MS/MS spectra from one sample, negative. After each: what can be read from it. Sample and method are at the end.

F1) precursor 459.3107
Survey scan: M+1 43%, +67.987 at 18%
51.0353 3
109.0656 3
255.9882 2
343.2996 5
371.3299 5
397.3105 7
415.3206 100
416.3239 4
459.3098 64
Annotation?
C28H43O5-; most likely C28H44O5 as [M-H]-. No structure assigned. Likely class: Steroids and steroid derivatives. Estimated probability 0.98. Observed at 6.3 min. Energy setting: 30.
Fragment ions: 343.2996: C24H39O-; 397.3105: C27H41O2- loss of CH2O3; 415.3206: C27H43O3- loss of CO2; 459.3098: C28H43O5- (precursor)

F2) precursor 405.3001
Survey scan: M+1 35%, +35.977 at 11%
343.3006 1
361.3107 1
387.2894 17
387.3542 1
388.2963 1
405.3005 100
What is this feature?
C25H41O4-; most likely C25H42O4 as [M-H]-. No structure assigned. Estimated probability 0.99. Observed at 6.3 min. Energy setting: 30.
Fragment ions: 343.3006: C24H39O- loss of CH2O3; 361.3107: C24H41O2- loss of CO2; 387.2894: C25H39O3- loss of H2O; 405.3005: C25H41O4- (precursor)

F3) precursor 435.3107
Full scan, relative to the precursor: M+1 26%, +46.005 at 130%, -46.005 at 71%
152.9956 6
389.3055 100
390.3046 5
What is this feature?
Ion formula C26H43O5-; adduct and structure open. Estimated probability 0.98. Observed at 6.3 min. Energy setting: 30.
Fragment ions: 389.3055: C25H41O3- loss of CH2O2

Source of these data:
Organism or sample type: Mus musculus
MS platform: Thermo Orbitrap Exploris 120
Study design: Young mice were gavaged with sodium fluoride at low or high dose or with saline for 8 weeks to test how fluoride affects the intestinal barrier and gut microbiota. Ileal contents were profiled by untargeted metabolomics to link metabolite changes to barrier and cytoskeleton effects.
Strain: C57BL/6J
Dose: 24 mg/kg
Treatment: sodium fluoride (gavage)
Time: 8 weeks
Extract: 80% methanol-water
Material: ileal contents
Dataset: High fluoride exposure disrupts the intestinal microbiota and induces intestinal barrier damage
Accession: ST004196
